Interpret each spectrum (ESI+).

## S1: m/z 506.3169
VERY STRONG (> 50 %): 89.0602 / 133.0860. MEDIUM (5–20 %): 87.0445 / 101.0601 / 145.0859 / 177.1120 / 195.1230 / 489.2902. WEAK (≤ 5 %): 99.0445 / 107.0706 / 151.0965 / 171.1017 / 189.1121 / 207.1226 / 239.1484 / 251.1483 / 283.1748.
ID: Level 3: related to the [M+NH4]+ ion of undecaethylene glycol, OCCOCCOCCOCCOCCOCCOCCOCCOCCOCCOCCO, with -CH2 (-14.0157 Da). 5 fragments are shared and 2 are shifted. So [M+NH4]+ of C21H44O12. Treat the relationship as a lead only. tR 3.8 min.
Peaks: 87.0445 = C4H7O2+ | 89.0602 = C4H9O2+ | 133.0860 = C6H13O3+ | 177.1120 = C8H17O4+ | 207.1226 = C9H19O5+ | 489.2902 = C21H45O12+ (loss of NH3)

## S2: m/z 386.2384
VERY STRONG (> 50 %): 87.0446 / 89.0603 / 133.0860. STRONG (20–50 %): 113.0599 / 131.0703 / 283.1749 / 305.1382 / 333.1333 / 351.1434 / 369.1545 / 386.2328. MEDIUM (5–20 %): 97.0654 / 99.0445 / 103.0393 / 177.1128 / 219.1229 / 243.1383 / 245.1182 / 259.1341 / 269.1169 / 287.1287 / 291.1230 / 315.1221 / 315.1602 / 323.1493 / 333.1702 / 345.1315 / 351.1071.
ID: Ion C16H36NO9+, likely [M+NH4]+ of C16H32O9; structure open. tR 4.1 min.
Peaks: 87.0446 = C4H7O2+ | 89.0603 = C4H9O2+ | 97.0654 = C6H9O+ | 99.0445 = C5H7O2+ | 103.0393 = C4H7O3+ | 113.0599 = C6H9O2+ | 131.0703 = C6H11O3+ | 133.0860 = C6H13O3+ | 177.1128 = C8H17O4+ | 283.1749 = C12H27O7+ (loss of C4H9NO2)

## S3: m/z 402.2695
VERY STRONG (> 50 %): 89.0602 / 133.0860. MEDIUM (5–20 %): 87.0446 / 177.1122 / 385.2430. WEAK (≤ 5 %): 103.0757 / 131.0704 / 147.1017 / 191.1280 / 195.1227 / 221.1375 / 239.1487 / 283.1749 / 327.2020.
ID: Ion C17H40NO9+, likely [M+NH4]+ of C17H36O9; structure open. Class: Organooxygen compounds. tR 4.0 min.
Peaks: 87.0446 = C4H7O2+ | 89.0602 = C4H9O2+ | 133.0860 = C6H13O3+ | 177.1122 = C8H17O4+ | 239.1487 = C10H23O6+ (loss of C7H17NO3) | 283.1749 = C12H27O7+ (loss of C5H13NO2) | 385.2430 = C17H37O9+ (loss of NH3)

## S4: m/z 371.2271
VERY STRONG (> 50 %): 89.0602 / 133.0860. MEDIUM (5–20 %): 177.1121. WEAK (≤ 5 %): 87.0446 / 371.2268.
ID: The ion is C16H35O9+. Class: Organooxygen compounds. tR 3.5 min.
Peaks: 87.0446 = C4H7O2+ | 89.0602 = C4H9O2+ | 133.0860 = C6H13O3+ | 177.1121 = C8H17O4+ (loss of C8H18O5) | 371.2268 = C16H35O9+ precursor

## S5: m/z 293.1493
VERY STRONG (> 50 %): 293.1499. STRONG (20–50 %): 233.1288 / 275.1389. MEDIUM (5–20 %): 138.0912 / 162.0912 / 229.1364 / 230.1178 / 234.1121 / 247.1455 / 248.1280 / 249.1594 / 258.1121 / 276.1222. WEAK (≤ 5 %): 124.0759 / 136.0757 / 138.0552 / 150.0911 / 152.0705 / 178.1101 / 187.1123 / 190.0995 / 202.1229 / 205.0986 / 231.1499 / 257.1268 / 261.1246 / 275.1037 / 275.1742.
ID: The ion is C15H21N2O4+. tR 3.4 min.
Peaks: 124.0759 = C7H10NO+ (loss of C8H11NO3) | 136.0757 = C8H10NO+ (loss of C7H11NO3) | 138.0552 = C7H8NO2+ (loss of C8H13NO2) | 138.0912 = C8H12NO+ (loss of C7H9NO3) | 150.0911 = C9H12NO+ (loss of C6H9NO3) | 152.0705 = C8H10NO2+ (loss of C7H11NO2) | 162.0912 = C10H12NO+ (loss of C5H9NO3) | 187.1123 = C13H15O+ (loss of C2H6N2O3) | 202.1229 = C13H16NO+ (loss of C2H5NO3) | 230.1178 = C14H16NO2+ (loss of CH5NO2) | 231.1499 = C14H19N2O+ (loss of CH2O3) | 233.1288 = C13H17N2O2+ (loss of C2H4O2) | 234.1121 = C13H16NO3+ (loss of C2H5NO) | 247.1455 = C14H19N2O2+ (loss of CH2O2) | 248.1280 = C14H18NO3+ (loss of CH3NO) | 249.1594 = C14H21N2O2+ (loss of CO2) | 258.1121 = C15H16NO3+ (loss of H2O + NH3) | 261.1246 = C14H17N2O3+ (loss of CH4O) | 275.1389 = C15H19N2O3+ (loss of H2O) | 293.1499 = C15H21N2O4+ precursor

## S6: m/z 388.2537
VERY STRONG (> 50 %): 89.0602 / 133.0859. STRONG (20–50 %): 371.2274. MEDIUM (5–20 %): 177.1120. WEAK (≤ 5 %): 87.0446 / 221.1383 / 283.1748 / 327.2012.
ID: Best structure, with high confidence: Octaethylene glycol, OCCOCCOCCOCCOCCOCCOCCOCCO (C16H34O9, [M+NH4]+). Class: Organooxygen compounds. tR 3.6 min.
Peaks: 89.0602 = C4H9O2+ from *CCOCCO | 133.0859 = C6H13O3+ from *CCOCCOCCO | 177.1120 = C8H17O4+ from *CCOCCOCCOCCO | 371.2274 = C16H35O9+ (loss of NH3)
Ranked candidates for C16H34O9 [M+NH4]+: Octaethylene glycol, OCCOCCOCCOCCOCCOCCOCCOCCO: 0.91 | other: 0.09

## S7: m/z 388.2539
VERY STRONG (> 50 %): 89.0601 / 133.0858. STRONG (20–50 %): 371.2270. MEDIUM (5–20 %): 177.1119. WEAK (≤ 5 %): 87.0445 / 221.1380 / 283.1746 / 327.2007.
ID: Best structure, with high confidence: Octaethylene glycol, OCCOCCOCCOCCOCCOCCOCCOCCO (C16H34O9, [M+NH4]+). Class: Organooxygen compounds. tR 3.5 min.
Peaks: 87.0445 = C4H7O2+ | 89.0601 = C4H9O2+ from *CCOCCO | 133.0858 = C6H13O3+ from *CCOCCOCCO | 177.1119 = C8H17O4+ from *CCOCCOCCOCCO | 371.2270 = C16H35O9+ (loss of NH3)
Ranked candidates for C16H34O9 [M+NH4]+: Octaethylene glycol, OCCOCCOCCOCCOCCOCCOCCOCCO: 0.91 | other: 0.09

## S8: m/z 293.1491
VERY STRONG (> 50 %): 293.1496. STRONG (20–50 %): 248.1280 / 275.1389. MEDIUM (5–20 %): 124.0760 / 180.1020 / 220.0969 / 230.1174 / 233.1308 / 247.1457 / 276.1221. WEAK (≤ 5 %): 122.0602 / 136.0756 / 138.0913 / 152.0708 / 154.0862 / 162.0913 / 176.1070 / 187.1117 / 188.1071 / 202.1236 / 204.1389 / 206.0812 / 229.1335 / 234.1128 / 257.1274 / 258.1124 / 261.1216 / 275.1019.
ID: The ion is C15H21N2O4+. tR 3.5 min.
Peaks: 122.0602 = C7H8NO+ (loss of C8H13NO3) | 124.0760 = C7H10NO+ (loss of C8H11NO3) | 136.0756 = C8H10NO+ (loss of C7H11NO3) | 138.0913 = C8H12NO+ (loss of C7H9NO3) | 152.0708 = C8H10NO2+ (loss of C7H11NO2) | 154.0862 = C8H12NO2+ (loss of C7H9NO2) | 162.0913 = C10H12NO+ (loss of C5H9NO3) | 176.1070 = C11H14NO+ (loss of C4H7NO3) | 180.1020 = C10H14NO2+ (loss of C5H7NO2) | 187.1117 = C13H15O+ (loss of C2H6N2O3) | 188.1071 = C12H14NO+ (loss of C3H7NO3) | 202.1236 = C13H16NO+ (loss of C2H5NO3) | 204.1389 = C13H18NO+ (loss of C2H3NO3) | 206.0812 = C11H12NO3+ (loss of C4H9NO) | 220.0969 = C12H14NO3+ (loss of C3H7NO) | 229.1335 = C14H17N2O+ (loss of CH2O2 + H2O) | 230.1174 = C14H16NO2+ (loss of CH5NO2) | 234.1128 = C13H16NO3+ (loss of C2H5NO) | 248.1280 = C14H18NO3+ (loss of CH3NO) | 258.1124 = C15H16NO3+ (loss of H2O + NH3) | 275.1389 = C15H19N2O3+ (loss of H2O) | 293.1496 = C15H21N2O4+ precursor
Ranked candidates for C15H20N2O4 [M+H]+: Bripiodionen, CC(C)C1OC(=C2C(=O)C(CC(N)=O)N=C2O)C=CC1C: 0.08 | Epiderstatin, CC1CC(C)C(O)=NC1=CC(=O)CC1CC(=O)N=C(O)C1: 0.04 | other: 0.88

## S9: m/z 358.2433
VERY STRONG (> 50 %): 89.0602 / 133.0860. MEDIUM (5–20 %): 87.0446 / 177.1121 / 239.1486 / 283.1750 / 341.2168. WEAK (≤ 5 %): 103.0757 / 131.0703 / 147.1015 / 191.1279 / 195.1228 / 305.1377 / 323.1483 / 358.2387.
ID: Ion C15H36NO8+, likely [M+NH4]+ of C15H32O8; structure open. Class: Organooxygen compounds. tR 3.7 min.
Peaks: 87.0446 = C4H7O2+ | 89.0602 = C4H9O2+ | 133.0860 = C6H13O3+ | 177.1121 = C8H17O4+ (loss of C7H19NO4) | 195.1228 = C8H19O5+ (loss of C7H17NO3) | 239.1486 = C10H23O6+ (loss of C5H13NO2) | 283.1750 = C12H27O7+ (loss of C3H9NO) | 341.2168 = C15H33O8+ (loss of NH3)
Ranked candidates for C15H32O8 [M+NH4]+: COCCOCCOCCOCCOCCOCCOCCO: 0.30 | OCCCOCCOCCOCCOCCOCCOCCO: 0.19 | CC(O)COCCOCCOCCOCCOCCOCCO: 0.17 | CC(CO)OCCOCCOCCOCCOCCOCCO (in silico): 0.03 | other: 0.31

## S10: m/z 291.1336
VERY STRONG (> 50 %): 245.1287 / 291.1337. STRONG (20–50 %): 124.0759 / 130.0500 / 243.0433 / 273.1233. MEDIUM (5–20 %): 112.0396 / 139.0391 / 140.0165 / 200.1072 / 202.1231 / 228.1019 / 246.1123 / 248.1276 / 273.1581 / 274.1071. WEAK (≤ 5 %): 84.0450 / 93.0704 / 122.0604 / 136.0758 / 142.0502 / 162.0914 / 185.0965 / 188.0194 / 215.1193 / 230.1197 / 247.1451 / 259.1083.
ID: The ion is C15H19N2O4+. tR 4.0 min.
Peaks: 84.0450 = C4H6NO+ | 93.0704 = C7H9+ (loss of C8H10N2O4) | 112.0396 = C5H6NO2+ (loss of C10H13NO2) | 122.0604 = C7H8NO+ (loss of C8H11NO3) | 124.0759 = C7H10NO+ (loss of C8H9NO3) | 130.0500 = C5H8NO3+ (loss of C10H11NO) | 136.0758 = C8H10NO+ (loss of C7H9NO3) | 139.0391 = C7H7O3+ (loss of C8H12N2O) | 142.0502 = C6H8NO3+ (loss of C9H11NO) | 162.0914 = C10H12NO+ (loss of C5H7NO3) | 185.0965 = C13H13O+ (loss of C2H6N2O3) | 200.1072 = C13H14NO+ (loss of C2H5NO3) | 202.1231 = C13H16NO+ (loss of C2H3NO3) | 215.1193 = C13H15N2O+ (loss of C2H4O3) | 228.1019 = C14H14NO2+ (loss of CH5NO2) | 245.1287 = C14H17N2O2+ (loss of CH2O2) | 246.1123 = C14H16NO3+ (loss of CH3NO) | 247.1451 = C14H19N2O2+ (loss of CO2) | 248.1276 = C14H18NO3+ (loss of HNCO) | 259.1083 = C14H15N2O3+ (loss of CH4O) | 273.1233 = C15H17N2O3+ (loss of H2O) | 274.1071 = C15H16NO4+ (loss of NH3) | 291.1337 = C15H19N2O4+ precursor

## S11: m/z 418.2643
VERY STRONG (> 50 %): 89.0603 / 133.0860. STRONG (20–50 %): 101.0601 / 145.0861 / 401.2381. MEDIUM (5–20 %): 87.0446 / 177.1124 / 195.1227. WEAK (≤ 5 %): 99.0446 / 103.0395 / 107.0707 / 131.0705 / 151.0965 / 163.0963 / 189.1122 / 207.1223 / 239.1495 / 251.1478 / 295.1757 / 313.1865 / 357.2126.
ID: Ion C17H40NO10+, likely [M+NH4]+ of C17H36O10; structure open. Class: Glycerolipids. tR 3.4 min.
Peaks: 87.0446 = C4H7O2+ | 89.0603 = C4H9O2+ | 99.0446 = C5H7O2+ | 101.0601 = C5H9O2+ | 133.0860 = C6H13O3+ | 145.0861 = C7H13O3+ | 163.0963 = C7H15O4+ | 177.1124 = C8H17O4+ | 189.1122 = C9H17O4+ | 195.1227 = C8H19O5+ | 401.2381 = C17H37O10+ (loss of NH3)
Ranked candidates for C17H36O10 [M+NH4]+: OCCOCCOCCOCCOCCOCC(O)COCCOCCO (in silico): 0.08 | OCCOCCOCCOCCOCC(O)COCCOCCOCCO (in silico): 0.07 | other: 0.85

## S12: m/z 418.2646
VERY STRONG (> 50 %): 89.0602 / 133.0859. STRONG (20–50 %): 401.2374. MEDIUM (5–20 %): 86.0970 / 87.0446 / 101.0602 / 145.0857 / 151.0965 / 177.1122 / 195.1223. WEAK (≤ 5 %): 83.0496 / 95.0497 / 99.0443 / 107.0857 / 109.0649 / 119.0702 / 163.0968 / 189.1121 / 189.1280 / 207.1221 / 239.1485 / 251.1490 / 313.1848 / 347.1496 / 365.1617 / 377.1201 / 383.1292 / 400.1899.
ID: Ion C17H40NO10+, likely [M+NH4]+ of C17H36O10; structure open. Class: Glycerolipids. tR 3.5 min.
Peaks: 87.0446 = C4H7O2+ | 89.0602 = C4H9O2+ | 99.0443 = C5H7O2+ | 101.0602 = C5H9O2+ | 133.0859 = C6H13O3+ | 145.0857 = C7H13O3+ | 151.0965 = C6H15O4+ | 177.1122 = C8H17O4+ | 189.1121 = C9H17O4+ | 195.1223 = C8H19O5+
Ranked candidates for C17H36O10 [M+NH4]+: OCCOCCOCCOCCOCCOCC(O)COCCOCCO (in silico): 0.08 | OCCOCCOCCOCCOCC(O)COCCOCCOCCO (in silico): 0.07 | other: 0.85

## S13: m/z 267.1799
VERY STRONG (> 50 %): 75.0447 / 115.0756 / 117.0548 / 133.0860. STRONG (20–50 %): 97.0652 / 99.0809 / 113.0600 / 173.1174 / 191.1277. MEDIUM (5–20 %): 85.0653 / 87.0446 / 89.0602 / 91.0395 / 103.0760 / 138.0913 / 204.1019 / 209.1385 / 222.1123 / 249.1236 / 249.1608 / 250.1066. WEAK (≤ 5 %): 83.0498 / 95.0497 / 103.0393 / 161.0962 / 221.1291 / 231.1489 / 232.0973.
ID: Ion C12H27O6+, likely [M+H]+ of C12H26O6; structure open. tR 3.3 min.
Peaks: 75.0447 = C3H7O2+ (loss of C9H20O4) | 83.0498 = C5H7O+ (loss of C7H20O5) | 85.0653 = C5H9O+ (loss of C7H18O5) | 87.0446 = C4H7O2+ (loss of C8H20O4) | 89.0602 = C4H9O2+ (loss of C8H18O4) | 91.0395 = C3H7O3+ (loss of C9H20O3) | 97.0652 = C6H9O+ (loss of C6H18O5) | 99.0809 = C6H11O+ (loss of C6H16O5) | 103.0393 = C4H7O3+ (loss of C8H20O3) | 103.0760 = C5H11O2+ (loss of C7H16O4) | 113.0600 = C6H9O2+ (loss of C6H18O4) | 115.0756 = C6H11O2+ (loss of C6H16O4) | 117.0548 = C5H9O3+ (loss of C7H18O3) | 133.0860 = C6H13O3+ (loss of C6H14O3) | 173.1174 = C9H17O3+ (loss of C3H10O3) | 191.1277 = C9H19O4+ (loss of C3H8O2) | 209.1385 = C9H21O5+ (loss of C3H6O)

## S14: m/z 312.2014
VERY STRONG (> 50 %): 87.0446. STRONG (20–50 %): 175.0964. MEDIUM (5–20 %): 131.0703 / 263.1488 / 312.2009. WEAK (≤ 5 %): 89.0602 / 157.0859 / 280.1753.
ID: Ion C13H30NO7+, likely [M+NH4]+ of C13H26O7; structure open. Class: Organooxygen compounds. tR 3.9 min.
Peaks: 87.0446 = C4H7O2+ | 89.0602 = C4H9O2+ | 131.0703 = C6H11O3+ (loss of C7H19NO4) | 263.1488 = C12H23O6+ (loss of CH7NO) | 280.1753 = C12H26NO6+ (loss of CH4O) | 312.2009 = C13H30NO7+ precursor
Ranked candidates for C13H26O7 [M+NH4]+: COCCOCCOCCOCCOCCOC(C)=O: 0.18 | 2-methoxy-1,4,7,10,13,16-hexaoxacyclooctadecane, COC1COCCOCCOCCOCCOCCO1: 0.07 | COCCOCCOCCOCCOCCOCC=O: 0.03 | other: 0.72

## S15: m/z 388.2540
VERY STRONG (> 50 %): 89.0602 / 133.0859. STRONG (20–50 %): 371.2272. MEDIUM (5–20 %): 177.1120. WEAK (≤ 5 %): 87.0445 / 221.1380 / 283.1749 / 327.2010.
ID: Best structure, with high confidence: Octaethylene glycol, OCCOCCOCCOCCOCCOCCOCCOCCO (C16H34O9, [M+NH4]+). Class: Organooxygen compounds. tR 3.7 min.
Peaks: 87.0445 = C4H7O2+ | 89.0602 = C4H9O2+ from *CCOCCO | 133.0859 = C6H13O3+ from *CCOCCOCCO | 177.1120 = C8H17O4+ from *CCOCCOCCOCCO | 371.2272 = C16H35O9+ (loss of NH3)
Ranked candidates for C16H34O9 [M+NH4]+: Octaethylene glycol, OCCOCCOCCOCCOCCOCCOCCOCCO: 0.91 | other: 0.09

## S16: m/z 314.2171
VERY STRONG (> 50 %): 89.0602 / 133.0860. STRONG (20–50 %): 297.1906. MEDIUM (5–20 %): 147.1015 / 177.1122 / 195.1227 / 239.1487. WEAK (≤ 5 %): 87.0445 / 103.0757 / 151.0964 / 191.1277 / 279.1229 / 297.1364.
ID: Ion C13H32NO7+, likely [M+NH4]+ of C13H28O7; structure open. Class: Organooxygen compounds. tR 3.4 min.
Peaks: 87.0445 = C4H7O2+ | 89.0602 = C4H9O2+ | 103.0757 = C5H11O2+ | 133.0860 = C6H13O3+ (loss of C7H19NO4) | 147.1015 = C7H15O3+ (loss of C6H17NO4) | 195.1227 = C8H19O5+ (loss of C5H13NO2) | 239.1487 = C10H23O6+ (loss of C3H9NO) | 297.1906 = C13H29O7+ (loss of NH3)
Ranked candidates for C13H28O7 [M+NH4]+: hexaethylene glycol monomethyl ether, COCCOCCOCCOCCOCCOCCO: 0.30 | OCCCOCCOCCOCCOCCOCCO: 0.25 | CC(O)COCCOCCOCCOCCOCCO: 0.07 | other: 0.38

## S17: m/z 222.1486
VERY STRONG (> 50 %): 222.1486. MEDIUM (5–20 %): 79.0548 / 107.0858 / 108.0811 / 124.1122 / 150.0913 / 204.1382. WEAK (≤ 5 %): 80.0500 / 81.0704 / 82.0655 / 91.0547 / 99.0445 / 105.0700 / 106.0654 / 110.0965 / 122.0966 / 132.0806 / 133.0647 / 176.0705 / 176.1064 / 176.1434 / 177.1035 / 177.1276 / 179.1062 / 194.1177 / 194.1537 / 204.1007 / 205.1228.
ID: The ion is C13H20NO2+. tR 3.7 min.
Peaks: 79.0548 = C6H7+ (loss of C7H13NO2) | 80.0500 = C5H6N+ (loss of C8H14O2) | 81.0704 = C6H9+ (loss of C7H11NO2) | 82.0655 = C5H8N+ (loss of C8H12O2) | 91.0547 = C7H7+ (loss of C6H13NO2) | 99.0445 = C5H7O2+ (loss of C8H13N) | 105.0700 = C8H9+ (loss of C5H11NO2) | 106.0654 = C7H8N+ (loss of C6H12O2) | 107.0858 = C8H11+ (loss of C5H9NO2) | 108.0811 = C7H10N+ (loss of C6H10O2) | 110.0965 = C7H12N+ (loss of C6H8O2) | 122.0966 = C8H12N+ (loss of C5H8O2) | 124.1122 = C8H14N+ (loss of C5H6O2) | 132.0806 = C9H10N+ (loss of C4H10O2) | 133.0647 = C9H9O+ (loss of C4H11NO) | 150.0913 = C9H12NO+ (loss of C4H8O) | 176.1064 = C11H14NO+ (loss of C2H6O) | 176.1434 = C12H18N+ (loss of CH2O2) | 177.1276 = C12H17O+ (loss of CH3NO) | 179.1062 = C11H15O2+ (loss of C2H5N) | 194.1177 = C11H16NO2+ (loss of C2H4) | 194.1537 = C12H20NO+ (loss of CO) | 204.1382 = C13H18NO+ (loss of H2O) | 205.1228 = C13H17O2+ (loss of NH3) | 222.1486 = C13H20NO2+ precursor

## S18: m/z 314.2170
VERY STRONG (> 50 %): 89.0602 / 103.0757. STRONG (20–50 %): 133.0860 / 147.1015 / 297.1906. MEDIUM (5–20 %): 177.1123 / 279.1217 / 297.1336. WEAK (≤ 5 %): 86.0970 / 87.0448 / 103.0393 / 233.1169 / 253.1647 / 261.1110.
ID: Ion C13H32NO7+, likely [M+NH4]+ of C13H28O7; structure open. tR 3.7 min.
Peaks: 89.0602 = C4H9O2+ | 103.0757 = C5H11O2+ | 133.0860 = C6H13O3+ (loss of C7H19NO4) | 147.1015 = C7H15O3+ (loss of C6H17NO4) | 297.1906 = C13H29O7+ (loss of NH3)
Ranked candidates for C13H28O7 [M+NH4]+: hexaethylene glycol monomethyl ether, COCCOCCOCCOCCOCCOCCO: 0.46 | other: 0.54

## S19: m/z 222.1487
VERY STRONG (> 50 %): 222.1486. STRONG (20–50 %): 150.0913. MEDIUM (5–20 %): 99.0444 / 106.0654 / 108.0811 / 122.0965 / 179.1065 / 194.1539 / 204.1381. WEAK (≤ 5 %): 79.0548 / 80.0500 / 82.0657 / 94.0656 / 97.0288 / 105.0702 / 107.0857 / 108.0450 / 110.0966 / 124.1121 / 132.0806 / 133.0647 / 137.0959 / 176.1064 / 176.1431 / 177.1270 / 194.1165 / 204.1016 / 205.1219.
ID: The ion is C13H20NO2+. tR 3.5 min.
Peaks: 79.0548 = C6H7+ (loss of C7H13NO2) | 80.0500 = C5H6N+ (loss of C8H14O2) | 82.0657 = C5H8N+ (loss of C8H12O2) | 94.0656 = C6H8N+ (loss of C7H12O2) | 97.0288 = C5H5O2+ (loss of C8H15N) | 99.0444 = C5H7O2+ (loss of C8H13N) | 105.0702 = C8H9+ (loss of C5H11NO2) | 106.0654 = C7H8N+ (loss of C6H12O2) | 107.0857 = C8H11+ (loss of C5H9NO2) | 108.0450 = C6H6NO+ (loss of C7H14O) | 108.0811 = C7H10N+ (loss of C6H10O2) | 110.0966 = C7H12N+ (loss of C6H8O2) | 122.0965 = C8H12N+ (loss of C5H8O2) | 124.1121 = C8H14N+ (loss of C5H6O2) | 132.0806 = C9H10N+ (loss of C4H10O2) | 133.0647 = C9H9O+ (loss of C4H11NO) | 137.0959 = C9H13O+ (loss of C4H7NO) | 150.0913 = C9H12NO+ (loss of C4H8O) | 176.1064 = C11H14NO+ (loss of C2H6O) | 176.1431 = C12H18N+ (loss of CH2O2) | 177.1270 = C12H17O+ (loss of CH3NO) | 179.1065 = C11H15O2+ (loss of C2H5N) | 194.1539 = C12H20NO+ (loss of CO) | 204.1381 = C13H18NO+ (loss of H2O) | 205.1219 = C13H17O2+ (loss of NH3) | 222.1486 = C13H20NO2+ precursor

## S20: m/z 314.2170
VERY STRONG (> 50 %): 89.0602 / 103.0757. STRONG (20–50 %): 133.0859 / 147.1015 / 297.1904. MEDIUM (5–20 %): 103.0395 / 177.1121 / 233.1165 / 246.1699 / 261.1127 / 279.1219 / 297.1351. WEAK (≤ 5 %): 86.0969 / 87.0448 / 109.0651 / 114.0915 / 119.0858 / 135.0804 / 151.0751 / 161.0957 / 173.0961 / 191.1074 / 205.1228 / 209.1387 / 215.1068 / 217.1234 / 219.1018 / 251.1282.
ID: Ion C13H32NO7+, likely [M+NH4]+ of C13H28O7; structure open. tR 3.8 min.
Peaks: 87.0448 = C4H7O2+ | 89.0602 = C4H9O2+ | 103.0395 = C4H7O3+ | 103.0757 = C5H11O2+ | 133.0859 = C6H13O3+ (loss of C7H19NO4) | 147.1015 = C7H15O3+ (loss of C6H17NO4) | 246.1699 = C12H24NO4+ (loss of CH8O3) | 297.1904 = C13H29O7+ (loss of NH3)
Ranked candidates for C13H28O7 [M+NH4]+: hexaethylene glycol monomethyl ether, COCCOCCOCCOCCOCCOCCO: 0.46 | other: 0.54

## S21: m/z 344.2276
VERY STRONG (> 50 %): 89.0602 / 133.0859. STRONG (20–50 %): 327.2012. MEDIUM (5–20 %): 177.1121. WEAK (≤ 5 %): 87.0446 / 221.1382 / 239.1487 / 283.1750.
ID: Best structure, with high confidence: heptaethylene glycol, OCCOCCOCCOCCOCCOCCOCCO (C14H30O8, [M+NH4]+). Class: Organooxygen compounds. tR 3.4 min.
Peaks: 89.0602 = C4H9O2+ from *CCOCCO | 133.0859 = C6H13O3+ from *CCOCCOCCO | 177.1121 = C8H17O4+ from *CCOCCOCCOCCO | 327.2012 = C14H31O8+ (loss of NH3)
Ranked candidates for C14H30O8 [M+NH4]+: heptaethylene glycol, OCCOCCOCCOCCOCCOCCOCCO: 0.96 | other: 0.04

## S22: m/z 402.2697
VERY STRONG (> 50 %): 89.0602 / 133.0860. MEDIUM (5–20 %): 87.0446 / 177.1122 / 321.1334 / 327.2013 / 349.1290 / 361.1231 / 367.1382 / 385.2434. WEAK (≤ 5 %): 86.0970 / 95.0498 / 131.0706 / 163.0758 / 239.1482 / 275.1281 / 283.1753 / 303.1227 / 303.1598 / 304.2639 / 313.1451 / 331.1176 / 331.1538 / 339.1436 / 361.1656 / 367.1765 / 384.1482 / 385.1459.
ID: Ion C17H40NO9+, likely [M+NH4]+ of C17H36O9; structure open. Class: Organooxygen compounds. tR 4.1 min.
Peaks: 87.0446 = C4H7O2+ | 89.0602 = C4H9O2+ | 133.0860 = C6H13O3+ | 177.1122 = C8H17O4+ | 327.2013 = C14H31O8+ (loss of C3H9NO) | 385.2434 = C17H37O9+ (loss of NH3)

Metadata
Source given for the study: environmental samples
MS platform: Q Exactive
Study design: Coastal seawater samples from Algoa Bay, South Africa, collected in 2019, were extracted and profiled by untargeted LC-MS/MS to characterise dissolved organic matter. Runs include DOM samples, Green and Salty sample groups, blanks and pooled QCs.
Preparation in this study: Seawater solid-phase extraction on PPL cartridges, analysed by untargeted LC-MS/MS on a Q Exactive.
Material: coastal sea water DOM
Extract: PPL solid-phase extraction
Data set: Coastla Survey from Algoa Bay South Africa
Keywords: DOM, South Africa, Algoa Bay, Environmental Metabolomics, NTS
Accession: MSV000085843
